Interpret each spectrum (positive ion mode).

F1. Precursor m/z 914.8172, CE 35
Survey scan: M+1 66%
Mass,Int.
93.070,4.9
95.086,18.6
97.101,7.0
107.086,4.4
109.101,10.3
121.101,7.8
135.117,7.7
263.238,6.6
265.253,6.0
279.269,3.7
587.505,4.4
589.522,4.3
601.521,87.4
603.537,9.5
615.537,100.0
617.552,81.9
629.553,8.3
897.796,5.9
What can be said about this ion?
Lipid: TG 55:4 (C58H104O6, [M+NH4]+). RT = 12.7 min.
Assigned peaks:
629.553: C41H73O4+
617.552: C40H73O4+
615.537: C40H71O4+
603.537: C39H71O4+
601.521: C39H69O4+
589.522: C38H69O4+
587.505: C38H67O4+
265.253: C18H33O+
263.238: C18H31O+
109.101: C8H13+
107.086: C8H11+
97.101: C7H13+
95.086: C7H11+
93.070: C7H9+

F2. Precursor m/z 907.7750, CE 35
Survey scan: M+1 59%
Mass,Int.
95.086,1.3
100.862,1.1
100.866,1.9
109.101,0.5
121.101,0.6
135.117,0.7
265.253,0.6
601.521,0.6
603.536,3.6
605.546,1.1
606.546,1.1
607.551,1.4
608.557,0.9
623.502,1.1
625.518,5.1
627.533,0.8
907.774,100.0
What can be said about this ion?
Ion C57H104NaO6+, likely [M+Na]+ of C57H104O6; structure open. Class: Glycerolipids. RT = 13.0 min.
Assigned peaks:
907.774: C57H104NaO6+ precursor
623.502: C39H68NaO4+
605.546: C37H74NaO4+
603.536: C39H71O4+
601.521: C39H69O4+
265.253: C18H33O+
109.101: C8H13+
95.086: C7H11+

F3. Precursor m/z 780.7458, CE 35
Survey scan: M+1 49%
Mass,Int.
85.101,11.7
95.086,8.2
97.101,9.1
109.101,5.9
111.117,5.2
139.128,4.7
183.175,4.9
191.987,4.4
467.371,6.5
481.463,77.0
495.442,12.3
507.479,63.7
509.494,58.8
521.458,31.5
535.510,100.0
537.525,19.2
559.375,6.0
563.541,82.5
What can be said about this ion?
Ion C49H98NO5+, likely [M+NH4]+ of C49H94O5; structure open. Class: Glycerolipids. RT = 12.7 min.
Assigned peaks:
563.541: C37H71O3+
537.525: C35H69O3+
535.510: C35H67O3+
509.494: C33H65O3+
507.479: C33H63O3+
495.442: C31H59O4+
481.463: C31H61O3+
183.175: C12H23O+
111.117: C8H15+
109.101: C8H13+
97.101: C7H13+
95.086: C7H11+
85.101: C6H13+

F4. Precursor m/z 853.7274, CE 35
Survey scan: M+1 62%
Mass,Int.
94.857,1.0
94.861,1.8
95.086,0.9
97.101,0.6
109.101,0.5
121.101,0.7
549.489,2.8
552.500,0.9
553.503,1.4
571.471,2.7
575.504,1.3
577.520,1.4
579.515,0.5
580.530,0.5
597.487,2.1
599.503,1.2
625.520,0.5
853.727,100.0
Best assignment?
Ion C53H98NaO6+, likely [M+Na]+ of C53H98O6; structure open. Class: Glycerolipids. RT = 12.4 min.
Assigned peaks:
853.727: C53H98NaO6+ precursor
597.487: C37H66NaO4+
577.520: C37H69O4+
575.504: C37H67O4+
549.489: C35H65O4+
109.101: C8H13+
97.101: C7H13+
95.086: C7H11+

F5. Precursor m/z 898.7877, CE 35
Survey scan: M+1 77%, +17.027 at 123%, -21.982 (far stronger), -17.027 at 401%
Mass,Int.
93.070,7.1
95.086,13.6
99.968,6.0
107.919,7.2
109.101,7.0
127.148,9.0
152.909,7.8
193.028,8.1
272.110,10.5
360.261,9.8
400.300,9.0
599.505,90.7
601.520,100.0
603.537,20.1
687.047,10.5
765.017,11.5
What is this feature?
Ion C57H104NO6+, likely [M+NH4]+ of C57H100O6; structure open. Class: Glycerolipids. RT = 12.8 min.
Assigned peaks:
603.537: C39H71O4+
601.520: C39H69O4+
599.505: C39H67O4+
400.300: C29H38N+
127.148: C9H19+
109.101: C8H13+
95.086: C7H11+
93.070: C7H9+

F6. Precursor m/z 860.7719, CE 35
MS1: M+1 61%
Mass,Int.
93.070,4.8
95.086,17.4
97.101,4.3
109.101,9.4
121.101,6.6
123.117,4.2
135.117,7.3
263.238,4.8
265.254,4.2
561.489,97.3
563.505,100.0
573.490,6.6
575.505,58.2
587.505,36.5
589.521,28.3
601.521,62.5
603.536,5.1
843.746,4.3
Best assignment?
triacylglycerol; TG 51:3; C54H98O6; [M+NH4]+. Only the total of carbons and double bonds is known. RT = 12.2 min.
Assigned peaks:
843.746: C54H99O6+
603.536: C39H71O4+
601.521: C39H69O4+
589.521: C38H69O4+
587.505: C38H67O4+
575.505: C37H67O4+
573.490: C37H65O4+
563.505: C36H67O4+
561.489: C36H65O4+
265.254: C18H33O+
263.238: C18H31O+
123.117: C9H15+
109.101: C8H13+
97.101: C7H13+
95.086: C7H11+
93.070: C7H9+

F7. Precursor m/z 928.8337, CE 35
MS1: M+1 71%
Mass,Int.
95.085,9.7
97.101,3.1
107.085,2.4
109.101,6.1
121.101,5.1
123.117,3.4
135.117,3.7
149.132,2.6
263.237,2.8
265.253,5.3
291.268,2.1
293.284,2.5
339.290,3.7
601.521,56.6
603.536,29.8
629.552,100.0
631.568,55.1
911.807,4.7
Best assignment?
Level 3: TG 56:4 | C59H106O6 | [M+NH4]+. RT = 12.9 min.
Assigned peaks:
911.807: C59H107O6+
631.568: C41H75O4+
629.552: C41H73O4+
603.536: C39H71O4+
601.521: C39H69O4+
265.253: C18H33O+
109.101: C8H13+
95.085: C7H11+

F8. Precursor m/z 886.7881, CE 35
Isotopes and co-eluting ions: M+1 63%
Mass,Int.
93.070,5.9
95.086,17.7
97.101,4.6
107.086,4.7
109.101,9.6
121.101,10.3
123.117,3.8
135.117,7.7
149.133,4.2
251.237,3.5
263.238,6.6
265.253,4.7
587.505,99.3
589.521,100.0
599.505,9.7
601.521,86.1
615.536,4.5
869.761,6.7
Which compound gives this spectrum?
[M+NH4]+ of TG 53:4, C56H100O6 (rule-based lipid annotation). Sum composition; the individual chains are not resolved. RT = 12.2 min.
Assigned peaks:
869.761: C56H101O6+
615.536: C40H71O4+
601.521: C39H69O4+
599.505: C39H67O4+
589.521: C38H69O4+
587.505: C38H67O4+
265.253: C18H33O+
263.238: C18H31O+
149.133: C11H17+
109.101: C8H13+
107.086: C8H11+
97.101: C7H13+
95.086: C7H11+
93.070: C7H9+

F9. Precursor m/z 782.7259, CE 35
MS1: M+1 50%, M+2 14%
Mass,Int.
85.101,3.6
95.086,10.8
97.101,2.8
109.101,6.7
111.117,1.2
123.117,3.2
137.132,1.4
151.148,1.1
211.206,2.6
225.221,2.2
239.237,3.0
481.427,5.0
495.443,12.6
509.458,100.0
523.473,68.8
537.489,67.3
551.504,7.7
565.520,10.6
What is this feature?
triacylglycerol; TG 45:0; C48H92O6; [M+NH4]+. Only the total of carbons and double bonds is known. RT = 12.2 min.
Assigned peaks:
565.520: C36H69O4+
551.504: C35H67O4+
537.489: C34H65O4+
523.473: C33H63O4+
509.458: C32H61O4+
495.443: C31H59O4+
481.427: C30H57O4+
109.101: C8H13+
95.086: C7H11+

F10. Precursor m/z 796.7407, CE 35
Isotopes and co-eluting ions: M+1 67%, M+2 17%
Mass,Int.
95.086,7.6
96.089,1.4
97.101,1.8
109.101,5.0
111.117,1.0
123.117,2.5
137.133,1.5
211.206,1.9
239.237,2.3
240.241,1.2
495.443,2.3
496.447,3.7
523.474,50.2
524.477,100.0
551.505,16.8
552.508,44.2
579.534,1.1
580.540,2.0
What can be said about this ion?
Level 3: TG 46:0 | C49H94O6 | [M+NH4]+. RT = 12.4 min.
Assigned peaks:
551.505: C35H67O4+
523.474: C33H63O4+
109.101: C8H13+
95.086: C7H11+

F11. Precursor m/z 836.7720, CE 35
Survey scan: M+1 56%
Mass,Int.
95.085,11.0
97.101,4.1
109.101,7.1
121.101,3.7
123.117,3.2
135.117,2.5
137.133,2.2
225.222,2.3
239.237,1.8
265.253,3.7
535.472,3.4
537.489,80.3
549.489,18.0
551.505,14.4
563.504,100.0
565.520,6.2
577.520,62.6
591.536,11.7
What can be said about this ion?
Lipid: TG 49:1 (C52H98O6, [M+NH4]+). RT = 12.7 min.
Assigned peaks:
591.536: C38H71O4+
577.520: C37H69O4+
565.520: C36H69O4+
563.504: C36H67O4+
551.505: C35H67O4+
549.489: C35H65O4+
537.489: C34H65O4+
109.101: C8H13+
97.101: C7H13+
95.085: C7H11+

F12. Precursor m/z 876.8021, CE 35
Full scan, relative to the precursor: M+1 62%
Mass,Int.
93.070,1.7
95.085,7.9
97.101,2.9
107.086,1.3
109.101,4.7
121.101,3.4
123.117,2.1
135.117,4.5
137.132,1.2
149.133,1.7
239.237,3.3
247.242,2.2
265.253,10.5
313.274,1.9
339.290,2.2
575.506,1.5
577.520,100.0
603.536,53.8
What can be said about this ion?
Level 3: TG 52:2 | C55H102O6 | [M+NH4]+. RT = 12.9 min.
Assigned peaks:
603.536: C39H71O4+
577.520: C37H69O4+
265.253: C18H33O+
109.101: C8H13+
95.085: C7H11+

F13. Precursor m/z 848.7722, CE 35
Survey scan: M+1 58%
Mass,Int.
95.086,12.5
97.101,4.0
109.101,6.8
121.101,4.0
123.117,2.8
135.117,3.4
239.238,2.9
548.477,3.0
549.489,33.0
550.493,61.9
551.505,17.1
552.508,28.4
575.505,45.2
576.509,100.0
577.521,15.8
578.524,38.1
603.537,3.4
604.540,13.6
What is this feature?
Level 3: TG 50:2 | C53H98O6 | [M+NH4]+. RT = 12.5 min.
Assigned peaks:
577.521: C37H69O4+
575.505: C37H67O4+
551.505: C35H67O4+
549.489: C35H65O4+
109.101: C8H13+
97.101: C7H13+
95.086: C7H11+

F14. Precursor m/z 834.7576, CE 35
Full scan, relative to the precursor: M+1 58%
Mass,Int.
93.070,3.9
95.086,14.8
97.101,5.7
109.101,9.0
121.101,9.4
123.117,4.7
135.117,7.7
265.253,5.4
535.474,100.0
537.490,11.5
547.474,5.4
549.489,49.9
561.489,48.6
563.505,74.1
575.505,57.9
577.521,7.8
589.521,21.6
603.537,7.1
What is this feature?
[M+NH4]+ of TG 49:2, C52H96O6 (rule-based lipid annotation). Only the total of carbons and double bonds is known. RT = 12.2 min.
Assigned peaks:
603.537: C39H71O4+
589.521: C38H69O4+
577.521: C37H69O4+
575.505: C37H67O4+
563.505: C36H67O4+
561.489: C36H65O4+
549.489: C35H65O4+
547.474: C35H63O4+
537.490: C34H65O4+
535.474: C34H63O4+
265.253: C18H33O+
123.117: C9H15+
109.101: C8H13+
97.101: C7H13+
95.086: C7H11+

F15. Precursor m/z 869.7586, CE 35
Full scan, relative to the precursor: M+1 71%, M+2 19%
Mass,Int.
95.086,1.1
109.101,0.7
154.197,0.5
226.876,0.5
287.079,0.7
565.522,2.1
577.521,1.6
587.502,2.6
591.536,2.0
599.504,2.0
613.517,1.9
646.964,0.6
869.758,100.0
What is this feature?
Ion C54H102NaO6+, likely [M+Na]+ of C54H102O6; structure open. Class: Glycerolipids. RT = 13.1 min.
Assigned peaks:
869.758: C54H102NaO6+ precursor
613.517: C38H70NaO4+
599.504: C37H68NaO4+
591.536: C38H71O4+
577.521: C37H69O4+
565.522: C36H69O4+
109.101: C8H13+
95.086: C7H11+

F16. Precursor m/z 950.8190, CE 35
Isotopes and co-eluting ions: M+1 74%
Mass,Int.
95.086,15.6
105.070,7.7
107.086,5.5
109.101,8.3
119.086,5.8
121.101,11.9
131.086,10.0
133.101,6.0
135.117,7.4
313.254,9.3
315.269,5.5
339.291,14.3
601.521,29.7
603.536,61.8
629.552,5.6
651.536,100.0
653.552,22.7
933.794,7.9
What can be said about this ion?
Level 3: TG 58:7 | C61H104O6 | [M+NH4]+. Sum composition; the individual chains are not resolved. RT = 12.3 min.
Assigned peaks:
933.794: C61H105O6+
653.552: C43H73O4+
651.536: C43H71O4+
629.552: C41H73O4+
603.536: C39H71O4+
601.521: C39H69O4+
339.291: C21H39O3+
315.269: C22H35O+
313.254: C22H33O+
133.101: C10H13+
131.086: C10H11+
119.086: C9H11+
109.101: C8H13+
107.086: C8H11+
105.070: C8H9+
95.086: C7H11+

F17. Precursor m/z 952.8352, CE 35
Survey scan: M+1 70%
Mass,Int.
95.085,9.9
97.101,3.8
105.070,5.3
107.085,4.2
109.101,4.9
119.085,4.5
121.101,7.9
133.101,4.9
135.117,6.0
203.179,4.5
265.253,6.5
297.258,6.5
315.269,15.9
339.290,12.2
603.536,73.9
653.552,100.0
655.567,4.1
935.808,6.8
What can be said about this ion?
Level 3: TG 58:6 | C61H106O6 | [M+NH4]+. RT = 12.6 min.
Assigned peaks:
935.808: C61H107O6+
655.567: C43H75O4+
653.552: C43H73O4+
603.536: C39H71O4+
339.290: C21H39O3+
315.269: C22H35O+
297.258: C22H33+
265.253: C18H33O+
203.179: C15H23+
133.101: C10H13+
119.085: C9H11+
109.101: C8H13+
107.085: C8H11+
105.070: C8H9+
95.085: C7H11+

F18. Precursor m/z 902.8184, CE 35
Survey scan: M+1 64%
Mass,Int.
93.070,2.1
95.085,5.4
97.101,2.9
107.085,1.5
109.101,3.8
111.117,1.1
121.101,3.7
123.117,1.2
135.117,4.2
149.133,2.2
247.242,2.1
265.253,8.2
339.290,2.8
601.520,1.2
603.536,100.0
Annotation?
[M+NH4]+ of TG 54:3, C57H104O6 (rule-based lipid annotation). Only the total of carbons and double bonds is known. RT = 12.9 min.
Assigned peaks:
603.536: C39H71O4+
265.253: C18H33O+
95.085: C7H11+

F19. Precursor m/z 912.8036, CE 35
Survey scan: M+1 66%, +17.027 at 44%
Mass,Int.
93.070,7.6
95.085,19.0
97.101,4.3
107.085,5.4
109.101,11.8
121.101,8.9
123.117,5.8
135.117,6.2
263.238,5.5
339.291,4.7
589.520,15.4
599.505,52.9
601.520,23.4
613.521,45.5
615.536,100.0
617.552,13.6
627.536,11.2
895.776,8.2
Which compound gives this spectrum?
triacylglycerol; TG 55:5; C58H102O6; [M+NH4]+. Only the total of carbons and double bonds is known. RT = 12.3 min.
Assigned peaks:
895.776: C58H103O6+
627.536: C41H71O4+
617.552: C40H73O4+
615.536: C40H71O4+
613.521: C40H69O4+
601.520: C39H69O4+
599.505: C39H67O4+
589.520: C38H69O4+
339.291: C21H39O3+
263.238: C18H31O+
123.117: C9H15+
109.101: C8H13+
107.085: C8H11+
97.101: C7H13+
95.085: C7H11+
93.070: C7H9+

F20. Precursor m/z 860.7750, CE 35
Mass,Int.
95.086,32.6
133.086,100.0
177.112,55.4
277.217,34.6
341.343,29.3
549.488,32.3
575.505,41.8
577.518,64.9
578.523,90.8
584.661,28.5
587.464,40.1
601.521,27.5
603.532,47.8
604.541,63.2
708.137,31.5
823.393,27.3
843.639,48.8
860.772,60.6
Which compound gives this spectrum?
triacylglycerol; TG 51:3; C54H98O6; [M+NH4]+. RT = 13.0 min.
Assigned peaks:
860.772: C54H102NO6+ precursor
604.541: C39H72O4+•
601.521: C39H69O4+
577.518: C37H69O4+
575.505: C37H67O4+
549.488: C35H65O4+
277.217: C18H29O2+
95.086: C7H11+

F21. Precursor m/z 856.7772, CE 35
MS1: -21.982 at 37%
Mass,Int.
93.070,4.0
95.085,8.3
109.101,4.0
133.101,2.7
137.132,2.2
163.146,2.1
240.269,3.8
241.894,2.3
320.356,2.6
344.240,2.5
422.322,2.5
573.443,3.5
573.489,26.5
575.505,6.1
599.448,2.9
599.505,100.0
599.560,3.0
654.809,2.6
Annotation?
Ion C55H102NO5+, likely [M+NH4]+ of C55H98O5; structure open. Class: Glycerolipids. RT = 12.6 min.
Assigned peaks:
599.505: C39H67O4+
575.505: C37H67O4+
573.489: C37H65O4+
95.085: C7H11+
93.070: C7H9+

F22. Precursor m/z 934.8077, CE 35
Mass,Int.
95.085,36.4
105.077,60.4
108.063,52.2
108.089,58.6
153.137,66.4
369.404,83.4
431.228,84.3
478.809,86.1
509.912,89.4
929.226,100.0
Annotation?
No confident match or formula. RT = 12.8 min

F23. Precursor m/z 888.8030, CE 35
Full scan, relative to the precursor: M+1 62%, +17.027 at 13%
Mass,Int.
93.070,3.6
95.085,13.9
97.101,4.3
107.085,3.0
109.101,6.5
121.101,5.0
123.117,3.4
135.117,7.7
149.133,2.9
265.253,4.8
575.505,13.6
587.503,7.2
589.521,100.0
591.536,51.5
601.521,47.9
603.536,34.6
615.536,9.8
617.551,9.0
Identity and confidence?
[M+NH4]+ of TG 53:3, C56H102O6 (rule-based lipid annotation). RT = 12.8 min.
Assigned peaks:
617.551: C40H73O4+
615.536: C40H71O4+
603.536: C39H71O4+
601.521: C39H69O4+
591.536: C38H71O4+
589.521: C38H69O4+
587.503: C38H67O4+
575.505: C37H67O4+
265.253: C18H33O+
109.101: C8H13+
97.101: C7H13+
95.085: C7H11+

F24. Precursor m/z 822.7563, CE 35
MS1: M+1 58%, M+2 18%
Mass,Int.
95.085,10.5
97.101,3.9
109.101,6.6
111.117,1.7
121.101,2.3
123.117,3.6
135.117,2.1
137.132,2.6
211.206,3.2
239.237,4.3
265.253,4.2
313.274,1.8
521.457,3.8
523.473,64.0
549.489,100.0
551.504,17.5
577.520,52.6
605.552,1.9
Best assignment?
triacylglycerol; TG 48:1; C51H96O6; [M+NH4]+. RT = 12.4 min.
Assigned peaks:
577.520: C37H69O4+
551.504: C35H67O4+
549.489: C35H65O4+
523.473: C33H63O4+
265.253: C18H33O+
239.237: C16H31O+
109.101: C8H13+
95.085: C7H11+

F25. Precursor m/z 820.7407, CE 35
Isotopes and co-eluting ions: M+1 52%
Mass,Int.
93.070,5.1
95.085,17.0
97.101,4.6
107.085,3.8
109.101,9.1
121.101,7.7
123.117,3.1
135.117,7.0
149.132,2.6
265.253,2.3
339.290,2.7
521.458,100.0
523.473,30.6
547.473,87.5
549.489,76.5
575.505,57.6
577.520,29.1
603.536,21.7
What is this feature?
Lipid: TG 48:2 (C51H94O6, [M+NH4]+). RT = 13.0 min.
Assigned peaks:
603.536: C39H71O4+
577.520: C37H69O4+
575.505: C37H67O4+
549.489: C35H65O4+
547.473: C35H63O4+
523.473: C33H63O4+
521.458: C33H61O4+
109.101: C8H13+
97.101: C7H13+
95.085: C7H11+
93.070: C7H9+

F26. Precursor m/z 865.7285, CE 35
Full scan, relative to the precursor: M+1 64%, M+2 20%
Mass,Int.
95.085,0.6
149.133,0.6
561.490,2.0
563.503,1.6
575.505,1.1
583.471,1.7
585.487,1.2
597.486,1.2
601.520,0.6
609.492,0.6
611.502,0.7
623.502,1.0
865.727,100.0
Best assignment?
Ion C54H98NaO6+, likely [M+Na]+ of C54H98O6; structure open. Class: Glycerolipids. RT = 12.2 min.
Assigned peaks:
865.727: C54H98NaO6+ precursor
623.502: C39H68NaO4+
575.505: C37H67O4+
561.490: C36H65O4+
149.133: C11H17+
95.085: C7H11+

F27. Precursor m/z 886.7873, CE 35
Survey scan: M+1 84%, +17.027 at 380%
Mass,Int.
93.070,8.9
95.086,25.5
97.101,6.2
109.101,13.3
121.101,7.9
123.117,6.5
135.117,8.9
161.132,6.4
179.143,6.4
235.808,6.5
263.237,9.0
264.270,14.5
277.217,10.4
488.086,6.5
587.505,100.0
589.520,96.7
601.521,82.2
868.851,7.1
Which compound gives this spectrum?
Level 3: TG 53:4 | C56H100O6 | [M+NH4]+. Only the total of carbons and double bonds is known. RT = 12.7 min.
Assigned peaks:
601.521: C39H69O4+
589.520: C38H69O4+
587.505: C38H67O4+
277.217: C18H29O2+
264.270: C18H34N+
263.237: C18H31O+
179.143: C12H19O+
161.132: C12H17+
123.117: C9H15+
109.101: C8H13+
97.101: C7H13+
95.086: C7H11+
93.070: C7H9+

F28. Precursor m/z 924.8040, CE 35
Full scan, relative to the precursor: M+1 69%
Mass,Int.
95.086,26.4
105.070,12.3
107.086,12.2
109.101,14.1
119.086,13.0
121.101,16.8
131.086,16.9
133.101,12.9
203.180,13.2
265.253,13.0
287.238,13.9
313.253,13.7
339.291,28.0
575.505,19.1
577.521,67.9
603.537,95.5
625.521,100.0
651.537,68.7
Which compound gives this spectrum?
[M+NH4]+ of TG 56:6, C59H102O6 (rule-based lipid annotation). RT = 12.3 min.
Assigned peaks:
651.537: C43H71O4+
625.521: C41H69O4+
603.537: C39H71O4+
577.521: C37H69O4+
575.505: C37H67O4+
339.291: C21H39O3+
313.253: C22H33O+
287.238: C20H31O+
265.253: C18H33O+
203.180: C15H23+
133.101: C10H13+
131.086: C10H11+
119.086: C9H11+
109.101: C8H13+
107.086: C8H11+
105.070: C8H9+
95.086: C7H11+

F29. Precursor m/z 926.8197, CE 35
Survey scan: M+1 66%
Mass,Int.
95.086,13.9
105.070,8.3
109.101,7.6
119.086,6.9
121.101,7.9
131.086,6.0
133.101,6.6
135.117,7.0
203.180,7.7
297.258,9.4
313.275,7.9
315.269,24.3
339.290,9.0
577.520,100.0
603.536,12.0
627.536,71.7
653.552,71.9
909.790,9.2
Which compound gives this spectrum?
[M+NH4]+ of TG 56:5, C59H104O6 (rule-based lipid annotation). RT = 12.7 min.
Assigned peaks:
909.790: C59H105O6+
653.552: C43H73O4+
627.536: C41H71O4+
603.536: C39H71O4+
577.520: C37H69O4+
339.290: C21H39O3+
315.269: C22H35O+
313.275: C19H37O3+
297.258: C22H33+
203.180: C15H23+
133.101: C10H13+
131.086: C10H11+
119.086: C9H11+
109.101: C8H13+
105.070: C8H9+
95.086: C7H11+

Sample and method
Organism: Homo sapiens
Instrument: Obitrap ID-X Tribrid
Sample: clinical group: deceased body donor; method: reversed-phase C18, positive ESI, lipidomics; time: 2-10 days (fresh, pre-placement); decomposition stage: Fresh; material: tibial bone
Title: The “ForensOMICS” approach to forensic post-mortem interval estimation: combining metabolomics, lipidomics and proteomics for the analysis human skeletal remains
